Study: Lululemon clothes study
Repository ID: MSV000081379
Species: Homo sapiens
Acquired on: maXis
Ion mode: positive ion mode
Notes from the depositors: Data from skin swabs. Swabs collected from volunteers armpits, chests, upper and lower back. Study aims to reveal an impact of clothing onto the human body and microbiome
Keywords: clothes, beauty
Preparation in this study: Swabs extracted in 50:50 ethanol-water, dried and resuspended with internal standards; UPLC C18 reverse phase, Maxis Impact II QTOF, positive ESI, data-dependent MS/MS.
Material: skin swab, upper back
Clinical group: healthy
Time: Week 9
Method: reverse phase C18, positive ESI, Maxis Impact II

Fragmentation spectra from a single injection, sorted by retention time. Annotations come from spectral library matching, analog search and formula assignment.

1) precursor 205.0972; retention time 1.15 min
188.071   100 [C11H10NO2+ (loss of NH3)]
205.097   28 [precursor]
146.060   14 [C9H8NO+ (loss of C2H5NO)]
189.076   9
159.091   6 [C10H11N2+ (loss of CH2O2)]
170.060   4 [C11H8NO+ (loss of H2O + NH3)]
[M+H]+ of Tryptophan (C11H12N2O2); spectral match. NC(Cc1c[nH]c2ccccc12)C(=O)O Ambiguous: O=C(O)CNCc1c[nH]c2ccccc12 fits too.

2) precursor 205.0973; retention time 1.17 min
188.071   100 [C11H10NO2+ (loss of NH3)]
205.097   29 [precursor]
146.060   17 [C9H8NO+ (loss of C2H5NO)]
189.074   10
144.080   6 [C10H10N+ (loss of CH3NO2)]
159.091   6 [C10H11N2+ (loss of CH2O2)]
Neutral formula C11H12N2O2 ([M+H]+); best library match Tryptophan, SMILES c1ccc2[nH]cc(CC(N)C(=O)O)c2c1. The isomer O=C(O)CNCc1c[nH]c2ccccc12 fits about as well.

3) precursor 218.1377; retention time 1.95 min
183.102   100 [C10H15O3+ (loss of H2O + NH3)]
144.082   40
201.111   29 [C10H17O4+ (loss of NH3)]
218.140   13 [precursor]
202.112   12
99.044   11 [C5H7O2+ (loss of C5H13NO2)]
181.084   9
200.126   8 [C10H18NO3+ (loss of H2O)]
138.097   7
184.105   7
100.041   7 [C4H6NO2+ (loss of C6H14O2)]
130.061   7
183.156   6
94.079   6
153.094   6
185.114   6
137.095   6 [C9H13O+ (loss of CH7NO3)]
146.089   6
165.092   6 [C10H13O2+ (loss of 2 H2O + NH3)]
176.100   6
145.094   6
121.103   6 [C9H13+ (loss of CH7NO4)]
123.079   6
130.043   6
147.080   6 [C10H11O+ (loss of H9NO3)]
173.089   6
109.108   5
127.074   5 [C7H11O2+ (loss of C3H9NO2)]
Ion formula C10H20NO4+; adduct and structure open. Confidence 0.95.

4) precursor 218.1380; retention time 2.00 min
183.101   100 [C10H15O3+ (loss of H2O + NH3)]
201.114   23 [C10H17O4+ (loss of NH3)]
155.106   15 [C9H15O2+ (loss of CH5NO2)]
127.076   12 [C7H11O2+ (loss of C3H9NO2)]
184.104   12
144.083   10
165.089   10 [C10H13O2+ (loss of 2 H2O + NH3)]
171.091   9
137.097   8 [C9H13O+ (loss of CH7NO3)]
99.044   8 [C5H7O2+ (loss of C5H13NO2)]
95.085   7 [C7H11+ (loss of C3H9NO4)]
183.223   7
199.102   7
194.948   6
139.074   6 [C8H11O2+ (loss of C2H9NO2)]
181.125   6
167.162   5
173.082   5 [C8H13O4+ (loss of C2H7N)]
175.081   5
202.115   5
141.040   5
201.085   5
93.087   5
121.100   5 [C9H13+ (loss of CH7NO4)]
114.963   4
141.085   4
203.121   4
C10H20NO4+; most likely C10H16O4 as [M+NH4]+. No structure assigned. Confidence 0.93.
Ranked candidates for C10H16O4 [M+NH4]+: 6,9-dioxo-decanoic acid, CC(=O)CCC(=O)CCCCC(=O)O 32% | 2-[1-(carboxymethyl)cyclohexyl]acetic acid, O=C(O)CC1(CC(=O)O)CCCCC1 5% | other 63%

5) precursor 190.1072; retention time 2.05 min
144.102   100 [C7H14NO2+ (loss of CH2O2)]
190.107   66 [precursor]
145.106   41
172.099   29 [C8H14NO3+ (loss of H2O)]
141.097   17
99.046   14 [C5H7O2+ (loss of C3H9NO2)]
146.110   13
88.037   12
118.087   12 [C5H12NO2+ (loss of C3H4O2)]
115.115   11
126.135   11
115.027   11
125.097   11
172.074   11
173.102   9
173.142   7
Ion formula C8H16NO4+; adduct and structure open. Confidence 1.00.

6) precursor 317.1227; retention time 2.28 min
209.081   100 [C11H13O4+ (loss of C3H8O4)]
281.103   62 [C14H17O6+ (loss of 2 H2O)]
194.058   55
227.092   47 [C11H15O5+ (loss of C3H6O3)]
197.080   44 [C10H13O4+ (loss of C4H8O4)]
263.092   26 [C14H15O5+ (loss of 3 H2O)]
182.057   24
167.071   22 [C9H11O3+ (loss of C5H10O5)]
251.092   18 [C13H15O5+ (loss of CH6O3)]
195.060   15
299.111   13 [C14H19O7+ (loss of H2O)]
228.093   13
185.081   10 [C9H13O4+ (loss of C5H8O4)]
178.062   9
210.084   9
235.096   9 [C13H15O4+ (loss of CH6O4)]
282.105   9
198.084   8
219.101   8 [C13H15O3+ (loss of CH6O5)]
170.057   8
166.062   7
179.032   7
317.126   7 [precursor]
181.086   6 [C10H13O3+ (loss of C4H8O5)]
132.032   6
152.046   6
269.103   6 [C13H17O6+ (loss of CH4O2)]
194.034   6
Ion formula C14H21O8+; adduct and structure open. May be an in-source fragment. Confidence 1.00.

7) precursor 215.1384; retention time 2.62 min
154.123   100 [C9H16NO+ (loss of CH3NO2)]
172.134   58 [C9H18NO2+ (loss of HNCO)]
197.128   29 [C10H17N2O2+ (loss of H2O)]
215.139   27 [precursor]
173.138   14
85.065   9 [C5H9O+ (loss of C5H10N2O2)]
107.083   9 [C3H11N2O2+ (loss of C7H8O)]
101.038   8 [C8H5+ (loss of C2H14N2O3)]
84.088   8
109.103   8
112.086   8
137.097   8 [C9H13O+ (loss of CH6N2O2)]
155.124   8
127.076   7 [C7H11O2+ (loss of C3H8N2O)]
155.091   7
136.110   7
173.142   7
197.079   7
199.122   6
199.144   6
143.038   6
169.086   6 [C9H13O3+ (loss of CH6N2)]
196.093   6
154.153   6
195.087   6
79.056   6 [C6H7+ (loss of C4H12N2O3)]
104.052   6
111.076   6
C10H19N2O3+; most likely C10H18N2O3 as [M+H]+. No structure assigned. Confidence 0.92.
Ranked candidates for C10H18N2O3 [M+H]+: Dethiobiotin, CC1NC(=O)NC1CCCCCC(=O)O 36% | 2-[1-[(carbamoylamino)methyl]cyclohexyl]acetic acid, NC(=O)NCC1(CC(=O)O)CCCCC1 16% | other 48%

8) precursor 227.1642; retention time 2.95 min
209.154   100 [C13H21O2+ (loss of H2O)]
127.112   70 [C8H15O+ (loss of C5H8O2)]
227.165   69 [precursor]
109.102   50 [C8H13+ (loss of C5H10O3)]
191.145   36 [C13H19O+ (loss of 2 H2O)]
151.111   25 [C10H15O+ (loss of C3H8O2)]
133.104   23
169.122   20 [C10H17O2+ (loss of C3H6O)]
123.082   18 [C8H11O+ (loss of C5H12O2)]
149.130   18
153.094   17
121.100   15 [C9H13+ (loss of C4H10O3)]
127.077   15 [C7H11O2+ (loss of C6H12O)]
99.079   15 [C6H11O+ (loss of C7H12O2)]
99.045   14 [C5H7O2+ (loss of C8H16O)]
209.118   13
95.077   12
131.083   12
168.147   12
135.083   11
85.065   10 [C5H9O+ (loss of C8H14O2)]
94.077   10
110.104   10
129.062   10
91.054   9 [C7H7+ (loss of C6H16O3)]
129.087   9
162.103   9
167.144   9 [C11H19O+ (loss of C2H4O2)]
Ion formula C13H23O3+; adduct and structure open. Confidence 1.00.

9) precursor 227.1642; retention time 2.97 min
227.164   100 [precursor]
127.112   95 [C8H15O+ (loss of C5H8O2)]
209.154   84 [C13H21O2+ (loss of H2O)]
109.101   71 [C8H13+ (loss of C5H10O3)]
151.112   45 [C10H15O+ (loss of C3H8O2)]
191.143   30 [C13H19O+ (loss of 2 H2O)]
123.079   21 [C8H11O+ (loss of C5H12O2)]
167.141   21 [C11H19O+ (loss of C2H4O2)]
186.147   19
173.133   16 [C13H17+ (loss of 3 H2O)]
107.087   16 [C8H11+ (loss of C5H12O3)]
85.060   15
210.157   14
125.092   14
168.141   13
133.101   13 [C10H13+ (loss of C3H10O3)]
121.102   12 [C9H13+ (loss of C4H10O3)]
169.123   12 [C10H17O2+ (loss of C3H6O)]
123.119   11
127.075   10 [C7H11O2+ (loss of C6H12O)]
99.080   10 [C6H11O+ (loss of C7H12O2)]
128.115   9
99.044   9 [C5H7O2+ (loss of C8H16O)]
153.096   9
110.102   8
95.087   8 [C7H11+ (loss of C6H12O3)]
127.146   8
131.084   8 [C10H11+ (loss of C3H12O3)]
Ion formula C13H23O3+; adduct and structure open. Confidence 1.00.

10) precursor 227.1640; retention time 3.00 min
209.154   100 [C13H21O2+ (loss of H2O)]
227.166   70 [precursor]
127.112   37 [C8H15O+ (loss of C5H8O2)]
109.101   18 [C8H13+ (loss of C5H10O3)]
191.144   18 [C13H19O+ (loss of 2 H2O)]
210.157   14
151.110   13 [C10H15O+ (loss of C3H8O2)]
173.135   10
85.066   10 [C5H9O+ (loss of C8H14O2)]
99.043   10 [C5H7O2+ (loss of C8H16O)]
125.096   9 [C8H13O+ (loss of C5H10O2)]
119.085   9 [C9H11+ (loss of C4H12O3)]
99.081   8 [C6H11O+ (loss of C7H12O2)]
128.114   8
149.133   8 [C11H17+ (loss of C2H6O3)]
167.147   8
127.074   7 [C7H11O2+ (loss of C6H12O)]
133.101   7 [C10H13+ (loss of C3H10O3)]
105.073   7
107.087   7 [C8H11+ (loss of C5H12O3)]
149.098   7
171.099   6
169.122   6 [C10H17O2+ (loss of C3H6O)]
139.046   5
123.079   5 [C8H11O+ (loss of C5H12O2)]
200.081   5
124.088   5
170.154   5
Ion formula C13H23O3+; adduct and structure open. Confidence 1.00.

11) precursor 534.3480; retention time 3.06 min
534.349   100 [precursor]
517.321   24 [C23H49O12+ (loss of NH3)]
133.086   15 [C6H13O3+]
103.076   13 [C5H11O2+]
147.102   8 [C7H15O3+]
177.111   6 [C8H17O4+]
518.325   6
89.060   3 [C4H9O2+]
307.150   3
211.097   3 [C11H15O4+]
221.140   2 [C10H21O5+]
211.170   2 [C13H23O2+]
178.117   2
191.128   2 [C9H19O4+]
519.336   2
209.136   2 [C9H21O5+]
235.157   2
283.174   2 [C12H27O7+]
441.269   2 [C20H41O10+ (loss of C3H11NO2)]
253.144   2 [C14H21O4+]
531.305   1
193.163   1
309.178   1
104.079   1
397.245   1
517.425   1
323.148   1
121.041   1
C23H52NO12+; most likely C23H48O12 as [M+NH4]+. No structure assigned. Confidence 0.92.
Ranked candidates for C23H48O12 [M+NH4]+: COCCOCCOCCOCCOCCOCCOCCOCCOCCOCCOCCO 53% | other 47%

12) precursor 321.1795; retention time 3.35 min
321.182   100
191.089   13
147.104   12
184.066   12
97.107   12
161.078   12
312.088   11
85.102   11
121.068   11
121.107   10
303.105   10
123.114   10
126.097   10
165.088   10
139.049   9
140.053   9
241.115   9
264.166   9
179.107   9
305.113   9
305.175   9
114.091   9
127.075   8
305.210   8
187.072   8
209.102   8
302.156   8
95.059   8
Unknown.

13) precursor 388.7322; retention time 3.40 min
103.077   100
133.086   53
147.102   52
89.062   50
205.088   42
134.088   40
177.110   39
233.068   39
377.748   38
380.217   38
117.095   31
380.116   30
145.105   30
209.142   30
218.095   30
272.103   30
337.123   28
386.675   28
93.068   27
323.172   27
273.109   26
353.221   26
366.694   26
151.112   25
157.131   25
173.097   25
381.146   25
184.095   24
Not annotated.

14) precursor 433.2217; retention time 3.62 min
307.170   100 [C21H23O2+ (loss of C3H10O5)]
361.181   51 [C24H25O3+ (loss of H8O4)]
308.173   48
131.048   41 [C9H7O+]
187.110   37 [C13H15O+]
107.050   34 [C7H7O+]
349.179   28 [C23H25O3+ (loss of CH8O4)]
379.187   22 [C24H27O4+ (loss of 3 H2O)]
173.102   20
350.184   19
433.222   14
285.150   14 [C18H21O3+ (loss of C6H12O4)]
157.066   13 [C11H9O+]
147.081   13 [C10H11O+]
261.131   13 [C12H21O6+ (loss of C12H12O)]
309.170   13 [C17H25O5+ (loss of C7H8O2)]
227.142   13 [C16H19O+]
199.114   12 [C14H15O+]
243.100   12 [C15H15O3+ (loss of C9H18O4)]
283.168   12 [C19H23O2+ (loss of C5H10O5)]
305.152   12 [C21H21O2+ (loss of C3H12O5)]
239.087   12
188.116   12
133.069   11
203.071   11 [C12H11O3+]
249.150   11 [C15H21O3+ (loss of C9H12O4)]
108.052   11
227.096   11
C24H33O7+; most likely C24H32O7 as [M+H]+. No structure assigned. Confidence 0.94.

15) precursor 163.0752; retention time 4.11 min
163.075   100 [precursor]
105.033   69 [C7H5O+ (loss of C3H6O)]
131.053   20
Ion formula C10H11O2+; adduct and structure open. May be an in-source fragment. Confidence 0.99.

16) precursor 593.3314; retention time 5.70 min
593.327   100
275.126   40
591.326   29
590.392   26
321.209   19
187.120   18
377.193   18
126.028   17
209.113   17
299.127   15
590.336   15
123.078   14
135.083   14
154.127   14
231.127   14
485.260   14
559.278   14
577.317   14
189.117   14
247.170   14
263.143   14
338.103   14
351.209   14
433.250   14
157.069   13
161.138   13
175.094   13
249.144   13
Unknown.

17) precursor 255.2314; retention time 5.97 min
237.223   100 [C16H29O+ (loss of H2O)]
219.211   40 [C16H27+ (loss of 2 H2O)]
255.232   30 [precursor]
238.222   29
163.149   18
153.126   17 [C10H17O+ (loss of C6H14O)]
129.090   17 [C7H13O2+ (loss of C9H18)]
157.121   16 [C9H17O2+ (loss of C7H14)]
125.096   16 [C8H13O+ (loss of C8H18O)]
167.138   16
109.102   15 [C8H13+ (loss of C8H18O2)]
135.117   14 [C10H15+ (loss of C6H16O2)]
149.133   13
181.158   13 [C12H21O+ (loss of C4H10O)]
95.086   11 [C7H11+ (loss of C9H20O2)]
85.103   11 [C6H13+ (loss of C10H18O2)]
97.099   10 [C7H13+ (loss of C9H18O2)]
83.087   10 [C6H11+ (loss of C10H20O2)]
121.098   10
168.147   10
213.186   10 [C13H25O2+ (loss of C3H6)]
107.083   9
220.218   9
153.164   8 [C11H21+ (loss of C5H10O2)]
212.229   8
85.064   8 [C5H9O+ (loss of C11H22O)]
141.161   7
195.211   7 [C14H27+ (loss of C2H4O2)]
Ion formula C16H31O2+; adduct and structure open. Confidence 1.00.

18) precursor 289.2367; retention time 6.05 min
271.226   100 [C16H31O3+ (loss of H2O)]
197.190   64 [C13H25O+ (loss of C3H8O3)]
123.116   55 [C9H15+ (loss of C7H18O4)]
109.103   42 [C8H13+ (loss of C8H20O4)]
179.180   40 [C13H23+ (loss of C3H10O4)]
95.086   33 [C7H11+ (loss of C9H22O4)]
97.099   29
180.181   24
255.235   22
272.227   20
79.054   19 [C6H7+]
215.198   18 [C13H27O2+ (loss of C3H6O2)]
111.115   16
216.201   15
81.073   14
273.237   13
191.141   12 [C13H19O+ (loss of C3H14O3)]
219.212   12
83.084   12 [C6H11+]
178.172   12
198.187   12
197.169   12
177.164   11 [C13H21+ (loss of C3H12O4)]
271.287   11
110.106   10
235.199   10
123.165   10
161.148   10
Ion formula C16H33O4+; adduct and structure open. Class: Glycerolipids. Confidence 1.00.

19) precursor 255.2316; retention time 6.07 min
237.221   100 [C16H29O+ (loss of H2O)]
219.210   70 [C16H27+ (loss of 2 H2O)]
153.128   45 [C10H17O+ (loss of C6H14O)]
123.116   37 [C9H15+ (loss of C7H16O2)]
157.122   37 [C9H17O2+ (loss of C7H14)]
171.138   34 [C10H19O2+ (loss of C6H12)]
255.230   33 [precursor]
149.132   31
195.210   30 [C14H27+ (loss of C2H4O2)]
143.106   29 [C8H15O2+ (loss of C8H16)]
163.147   26
167.141   26 [C11H19O+ (loss of C5H12O)]
111.116   25 [C8H15+ (loss of C8H16O2)]
139.111   25 [C9H15O+ (loss of C7H16O)]
97.102   24 [C7H13+ (loss of C9H18O2)]
181.158   21 [C12H21O+ (loss of C4H10O)]
238.227   21
133.847   19
195.171   16
97.064   16 [C6H9O+ (loss of C10H22O)]
111.083   16
113.093   16
140.114   16
199.154   16
199.171   16 [C12H23O2+ (loss of C4H8)]
213.179   16
129.093   15
167.031   15
Ion formula C16H31O2+; adduct and structure open. Confidence 1.00.

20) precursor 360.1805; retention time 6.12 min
163.076   100 [C10H11O2+ (loss of C10H15NO3)]
105.035   20 [C7H5O+]
148.987   14
323.256   11
164.079   10
167.000   9
340.765   9
106.036   6
165.132   6
234.186   6
327.252   6
191.180   6 [C14H23+ (loss of C6H3NO5)]
222.113   6 [C12H16NO3+ (loss of C8H10O2)]
165.078   6
170.037   6
325.205   6
109.106   5
245.074   5
306.248   5
309.280   5
227.061   5
313.173   5
91.058   4
150.982   4
165.059   4
94.875   4
221.111   4
341.681   4
Ion formula C20H26NO5+; adduct and structure open. Confidence 0.94.

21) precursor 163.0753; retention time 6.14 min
163.076   100 [precursor]
105.033   38 [C7H5O+ (loss of C3H6O)]
105.081   16
106.042   14
95.112   8
85.912   5
138.988   5
Ion formula C10H11O2+; adduct and structure open. May be an in-source fragment. Confidence 0.95.

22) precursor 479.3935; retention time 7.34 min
479.394   100 [precursor]
283.173   91 [C12H27O7+ (loss of C14H28)]
133.087   80
89.061   38
177.112   33
285.280   33 [C18H37O2+ (loss of C8H18O5)]
284.172   17
197.226   16 [C14H29+]
329.308   15 [C20H41O3+ (loss of C6H14O4)]
239.150   15 [C10H23O6+]
85.102   13 [C6H13+]
91.077   13
195.123   12 [C8H19O5+]
113.134   11 [C8H17+]
241.252   11 [C16H33O+]
221.138   10
435.366   10 [C24H51O6+ (loss of C2H4O)]
286.284   10
134.092   9
439.806   8
222.150   8
137.148   7
391.340   7 [C22H47O5+ (loss of C4H8O2)]
90.066   7
151.102   7
221.191   7 [C15H25O+]
83.081   7
127.146   7
C26H55O7+; most likely C26H54O7 as [M+H]+. No structure assigned. Confidence 0.95.
Ranked candidates for C26H54O7 [M+H]+: 3,6,9,12,15,18-Hexaoxadotriacontan-1-ol, CCCCCCCCCCCCCCOCCOCCOCCOCCOCCOCCO 47% | other 53%

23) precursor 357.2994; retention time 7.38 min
265.253   100 [C18H33O+ (loss of C3H8O3)]
339.289   64 [C21H39O3+ (loss of H2O)]
266.255   46
109.102   38 [C8H13+]
283.258   36
95.084   33 [C7H11+]
357.303   33 [precursor]
247.244   28 [C18H31+ (loss of C3H10O4)]
121.102   26 [C9H13+]
185.191   25 [C12H25O+ (loss of C9H16O3)]
97.099   20
158.131   19
248.245   19
93.074   19
97.066   18 [C6H9O+]
279.078   17
135.121   16
150.095   16
340.285   16
137.130   14
150.134   14
267.257   14
143.143   14 [C9H19O+]
151.148   13 [C11H19+]
111.116   12 [C8H15+]
265.205   12
265.312   12
355.275   12
Ion formula C21H41O4+; adduct and structure open. Confidence 0.99.

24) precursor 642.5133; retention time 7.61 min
642.516   100 [precursor]
133.087   21 [C6H13O3+]
625.488   15 [C33H69O10+ (loss of NH3)]
177.111   12 [C8H17O4+]
221.139   7 [C10H21O5+]
626.493   7
415.255   7 [C18H39O10+]
117.090   6 [C6H13O2+]
371.224   6 [C16H35O9+]
178.114   5
134.088   5
211.247   4
343.317   4 [C21H43O3+]
299.290   4
135.104   4
131.068   4
639.931   3
487.395   3
627.485   3
265.159   3 [C19H21O+]
416.258   3
89.066   3
255.279   3
283.267   3 [C18H35O2+]
640.942   3
125.133   3 [C9H17+]
463.269   3
175.099   3
C33H72NO10+; most likely C33H68O10 as [M+NH4]+. No structure assigned. Confidence 0.91.
Ranked candidates for C33H68O10 [M+NH4]+: CCCCCCCCCCCCCCCOCCOCCOCCOCCOCCOCCOCCOCCOCCO 30% | other 70%
